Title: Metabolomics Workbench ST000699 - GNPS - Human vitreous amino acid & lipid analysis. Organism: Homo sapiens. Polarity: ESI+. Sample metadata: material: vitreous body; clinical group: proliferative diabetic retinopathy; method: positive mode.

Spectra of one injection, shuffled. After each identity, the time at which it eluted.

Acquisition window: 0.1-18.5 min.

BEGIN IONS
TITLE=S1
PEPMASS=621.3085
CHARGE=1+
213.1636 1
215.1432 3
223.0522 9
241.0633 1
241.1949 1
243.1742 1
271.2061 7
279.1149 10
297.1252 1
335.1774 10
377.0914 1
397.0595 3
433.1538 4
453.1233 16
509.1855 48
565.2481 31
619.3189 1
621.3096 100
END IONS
C33H51O7P2+; most likely C33H50O7P2 as [M+H]+. No structure assigned. Confidence 0.95. RT = 4.8 min.
Candidates for C33H50O7P2 [M+H]+, with the chance of each: CC(C)(C)c1ccc(OP2OCC3(CO2)COP(=O)(Oc2ccc(C(C)(C)C)cc2C(C)(C)C)OC3)c(C(C)(C)C)c1 0.30 | CC(C)(C)c1ccc(OP2(=O)OCC3(CO2)COP(=O)(c2ccc(C(C)(C)C)cc2C(C)(C)C)OC3)c(C(C)(C)C)c1 (in silico) 0.04 | none of these 0.66
Peaks: 215.1432 C15H19O+ | 223.0522 C11H12O3P+ | 271.2061 C19H27O+ | 279.1149 C15H20O3P+ | 397.0595 C17H19O7P2+ | 433.1538 C19H31O7P2+ | 453.1233 C21H27O7P2+ | 509.1855 C25H35O7P2+ | 565.2481 C29H43O7P2+ (loss of C4H8) | 621.3096 C33H51O7P2+ precursor

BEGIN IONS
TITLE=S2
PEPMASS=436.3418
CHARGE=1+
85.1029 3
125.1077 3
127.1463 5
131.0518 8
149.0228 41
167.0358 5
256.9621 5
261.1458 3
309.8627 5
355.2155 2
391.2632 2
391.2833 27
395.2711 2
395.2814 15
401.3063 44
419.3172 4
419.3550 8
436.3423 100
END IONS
Ion formula C26H46NO4+; adduct and structure open. Confidence 0.92. RT = 4.0 min.
Peaks: 149.0228 C8H5O3+ | 391.2833 C24H39O4+ (loss of C2H7N) | 401.3063 C26H41O3+ (loss of H2O + NH3) | 419.3172 C26H43O4+ (loss of NH3) | 436.3423 C26H46NO4+ precursor

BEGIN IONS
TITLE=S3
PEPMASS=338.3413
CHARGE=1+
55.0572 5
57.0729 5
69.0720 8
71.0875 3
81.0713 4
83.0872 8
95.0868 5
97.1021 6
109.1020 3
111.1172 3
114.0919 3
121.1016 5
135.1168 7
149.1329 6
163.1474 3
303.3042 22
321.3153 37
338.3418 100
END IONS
Ion formula C22H44NO+; adduct and structure open. Confidence 1.00. RT = 4.5 min.
Peaks: 97.1021 C7H13+ | 109.1020 C8H13+ | 111.1172 C8H15+ | 114.0919 C6H12NO+ | 121.1016 C9H13+ | 135.1168 C10H15+ | 149.1329 C11H17+ | 163.1474 C12H19+ | 303.3042 C22H39+ (loss of H2O + NH3) | 321.3153 C22H41O+ (loss of NH3) | 338.3418 C22H44NO+ precursor

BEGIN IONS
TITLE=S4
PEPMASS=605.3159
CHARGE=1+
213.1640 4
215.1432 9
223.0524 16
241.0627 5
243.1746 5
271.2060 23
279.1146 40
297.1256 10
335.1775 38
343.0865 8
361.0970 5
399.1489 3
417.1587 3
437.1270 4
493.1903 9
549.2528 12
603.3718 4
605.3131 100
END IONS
Level 3: C33H50O6P2 | [M+H]+ | Bis (2,4-di-tert-butylphenyl) pentaerythritol diphosphite or isomer | CC(C)(C)c1ccc(OP2OCC3(CO2)COP(Oc2ccc(C(C)(C)C)cc2C(C)(C)C)OC3)c(C(C)(C)C)c1. RT = 7.4 min.
Peaks: 213.1640 C16H21+ | 215.1432 C15H19O+ | 223.0524 C11H12O3P+ | 243.1746 C17H23O+ | 271.2060 C19H27O+ | 279.1146 C15H20O3P+ | 335.1775 C19H28O3P+ | 605.3131 C33H51O6P2+ precursor

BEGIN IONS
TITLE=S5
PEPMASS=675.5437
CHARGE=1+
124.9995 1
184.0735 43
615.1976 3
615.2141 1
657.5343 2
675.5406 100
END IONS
SM 32:1;O2, C37H75N2O6P, [M+H]+; sphingomyelin by its class-specific fragments. RT = 5.1 min.
Peaks: 184.0735 C5H15NO4P+ | 657.5343 C37H74N2O5P+ (loss of H2O) | 675.5406 C37H76N2O6P+ precursor

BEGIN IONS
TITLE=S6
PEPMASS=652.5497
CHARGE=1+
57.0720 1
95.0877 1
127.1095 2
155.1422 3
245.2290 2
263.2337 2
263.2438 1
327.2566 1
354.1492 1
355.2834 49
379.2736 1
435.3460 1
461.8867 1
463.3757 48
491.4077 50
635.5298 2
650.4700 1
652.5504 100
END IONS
Lipid: TG 36:2 (C39H70O6, [M+NH4]+). RT = 8.1 min.
Peaks: 155.1422 C10H19O+ | 355.2834 C21H39O4+ | 463.3757 C29H51O4+ | 491.4077 C31H55O4+ | 652.5504 C39H74NO6+ precursor

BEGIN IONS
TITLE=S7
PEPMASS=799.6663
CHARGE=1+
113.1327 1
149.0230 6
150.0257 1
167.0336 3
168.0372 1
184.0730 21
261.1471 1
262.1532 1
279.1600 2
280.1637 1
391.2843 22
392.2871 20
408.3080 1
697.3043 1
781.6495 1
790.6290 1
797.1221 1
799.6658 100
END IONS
[M+H]+ of SM 41:2;O2, C46H91N2O6P (rule-based lipid annotation). RT = 7.6 min.
Peaks: 149.0230 C8H5O3+ | 184.0730 C5H15NO4P+ | 261.1471 C16H21O3+ | 799.6658 C46H92N2O6P+ precursor

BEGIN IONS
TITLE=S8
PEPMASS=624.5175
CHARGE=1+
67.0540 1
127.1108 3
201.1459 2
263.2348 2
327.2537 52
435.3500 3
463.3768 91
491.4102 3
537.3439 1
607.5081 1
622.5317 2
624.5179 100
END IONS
Level 3: TG 34:2 | C37H66O6 | [M+NH4]+. RT = 7.6 min.
Peaks: 327.2537 C19H35O4+ | 463.3768 C29H51O4+ | 624.5179 C37H70NO6+ precursor

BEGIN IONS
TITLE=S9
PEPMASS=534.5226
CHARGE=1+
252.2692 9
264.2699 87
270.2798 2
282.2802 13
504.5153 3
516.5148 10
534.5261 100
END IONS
Ion formula C35H68NO2+; adduct and structure open. Confidence 1.00. RT = 7.1 min.
Peaks: 252.2692 C17H34N+ | 264.2699 C18H34N+ | 282.2802 C18H36NO+ | 516.5148 C35H66NO+ (loss of H2O) | 534.5261 C35H68NO2+ precursor

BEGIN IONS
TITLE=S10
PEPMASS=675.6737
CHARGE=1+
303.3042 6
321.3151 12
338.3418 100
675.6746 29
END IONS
Ion formula C44H87N2O2+; adduct and structure open. Confidence 0.98. RT = 4.5 min.
Peaks: 303.3042 C22H39+ | 321.3151 C22H41O+ | 338.3418 C22H44NO+ | 675.6746 C44H87N2O2+ precursor

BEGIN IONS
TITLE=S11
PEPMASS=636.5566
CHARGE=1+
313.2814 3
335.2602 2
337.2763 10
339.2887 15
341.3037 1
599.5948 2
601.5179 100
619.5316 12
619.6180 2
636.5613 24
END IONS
C39H74NO5+; most likely C39H70O5 as [M+NH4]+. No structure assigned. Likely class: Glycerolipids. Confidence 0.99. RT = 7.8 min.
Peaks: 339.2887 C21H39O3+ | 601.5179 C39H69O4+ (loss of H2O + NH3) | 619.5316 C39H71O5+ (loss of NH3) | 636.5613 C39H74NO5+ precursor

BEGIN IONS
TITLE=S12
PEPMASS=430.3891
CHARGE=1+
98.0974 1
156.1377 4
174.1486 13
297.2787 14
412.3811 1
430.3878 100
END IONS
C25H52NO4+; most likely C25H51NO4 as [M+H]+. No structure assigned. Confidence 0.98. RT = 4.3 min.
Candidates for C25H51NO4 [M+H]+, with the chance of each: CCCCCCCCCCCCCCCC(=O)OC(C)CN(CC(C)O)CC(C)O (in silico) 0.17 | none of these 0.83
Peaks: 98.0974 C6H12N+ | 156.1377 C9H18NO+ | 174.1486 C9H20NO2+ | 297.2787 C19H37O2+ | 412.3811 C25H50NO3+ (loss of H2O) | 430.3878 C25H52NO4+ precursor

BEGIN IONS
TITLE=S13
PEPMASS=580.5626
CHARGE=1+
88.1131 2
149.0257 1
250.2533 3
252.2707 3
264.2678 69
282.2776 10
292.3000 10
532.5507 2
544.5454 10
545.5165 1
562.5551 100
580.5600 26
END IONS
ceramide; Cer 18:1;O2/19:0; C37H73NO3; [M+H]+. RT = 7.8 min.
Peaks: 264.2678 C18H34N+ | 282.2776 C18H36NO+ | 292.3000 C20H38N+ | 544.5454 C37H70NO+ (loss of 2 H2O) | 562.5551 C37H72NO2+ (loss of H2O) | 580.5600 C37H74NO3+ precursor

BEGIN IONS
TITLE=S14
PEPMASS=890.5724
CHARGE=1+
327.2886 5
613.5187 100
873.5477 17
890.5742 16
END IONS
C46H85NO13P+; most likely C46H81O13P as [M+NH4]+. No structure assigned. Confidence 0.99. RT = 5.6 min.
Peaks: 327.2886 C20H39O3+ | 613.5187 C40H69O4+ | 873.5477 C46H82O13P+ (loss of NH3) | 890.5742 C46H85NO13P+ precursor

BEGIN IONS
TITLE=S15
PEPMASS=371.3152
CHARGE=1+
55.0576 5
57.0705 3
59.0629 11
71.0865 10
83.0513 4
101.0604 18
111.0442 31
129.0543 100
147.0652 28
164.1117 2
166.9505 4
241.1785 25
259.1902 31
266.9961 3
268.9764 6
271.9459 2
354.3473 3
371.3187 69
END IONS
C22H43O4+; most likely C22H42O4 as [M+H]+. No structure assigned. Confidence 0.99. RT = 4.2 min.
Candidates for C22H42O4 [M+H]+, with the chance of each: Di(2-ethylhexyl) adipate, CCCCC(CC)COC(=O)CCCCC(=O)OCC(CC)CCCC 0.30 | Dioctyl adipate, CCCCCCCCOC(=O)CCCCC(=O)OCCCCCCCC 0.12 | bis(6-methylheptyl) hexanedioate, CC(C)CCCCCOC(=O)CCCCC(=O)OCCCCCC(C)C 0.04 | none of these 0.54
Peaks: 71.0865 C5H11+ | 101.0604 C5H9O2+ | 111.0442 C6H7O2+ | 129.0543 C6H9O3+ | 147.0652 C6H11O4+ | 241.1785 C14H25O3+ | 259.1902 C14H27O4+ | 371.3187 C22H43O4+ precursor

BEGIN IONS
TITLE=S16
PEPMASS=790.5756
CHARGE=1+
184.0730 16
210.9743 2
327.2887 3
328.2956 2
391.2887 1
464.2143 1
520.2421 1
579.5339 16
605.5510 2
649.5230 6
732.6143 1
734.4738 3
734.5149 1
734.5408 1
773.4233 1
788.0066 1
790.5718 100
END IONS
[M+H]+ of PC O-38:7, C46H80NO7P (rule-based lipid annotation). Sum composition; the individual chains are not resolved. RT = 6.4 min.
Peaks: 184.0730 C5H15NO4P+ | 327.2887 C20H39O3+ | 579.5339 C37H71O4+ | 605.5510 C39H73O4+ | 649.5230 C43H69O4+ | 734.5149 C42H73NO7P+ (loss of C4H8) | 790.5718 C46H81NO7P+ precursor

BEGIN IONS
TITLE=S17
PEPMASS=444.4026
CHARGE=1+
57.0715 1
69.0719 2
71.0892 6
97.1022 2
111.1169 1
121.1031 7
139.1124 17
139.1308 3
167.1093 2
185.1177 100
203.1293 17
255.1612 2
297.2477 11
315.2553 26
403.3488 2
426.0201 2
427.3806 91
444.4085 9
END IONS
C26H54NO4+; most likely C26H50O4 as [M+NH4]+. No structure assigned. Confidence 1.00. RT = 5.7 min.
Candidates for C26H50O4 [M+NH4]+, with the chance of each: Dioctyl sebacate, CCCCCCCCOC(=O)CCCCCCCCC(=O)OCCCCCCCC 0.30 | bis (2ethylhexyl) sebacate, CCCCC(CC)COC(=O)CCCCCCCCC(=O)OCC(CC)CCCC 0.09 | bis(6-methylheptyl) decanedioate, CC(C)CCCCCOC(=O)CCCCCCCCC(=O)OCCCCCC(C)C 0.07 | none of these 0.54
Peaks: 139.1124 C9H15O+ | 185.1177 C10H17O3+ | 203.1293 C10H19O4+ | 315.2553 C18H35O4+ | 427.3806 C26H51O4+ (loss of NH3) | 444.4085 C26H54NO4+ precursor

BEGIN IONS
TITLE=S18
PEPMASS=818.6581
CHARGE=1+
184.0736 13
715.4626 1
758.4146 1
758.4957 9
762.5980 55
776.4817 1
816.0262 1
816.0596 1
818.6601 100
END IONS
C46H93NO8P+; most likely C46H92NO8P as [M+H]+. No structure assigned. Confidence 0.92. RT = 7.4 min.
Peaks: 184.0736 C5H15NO4P+ | 762.5980 C42H85NO8P+ (loss of C4H8) | 818.6601 C46H93NO8P+ precursor
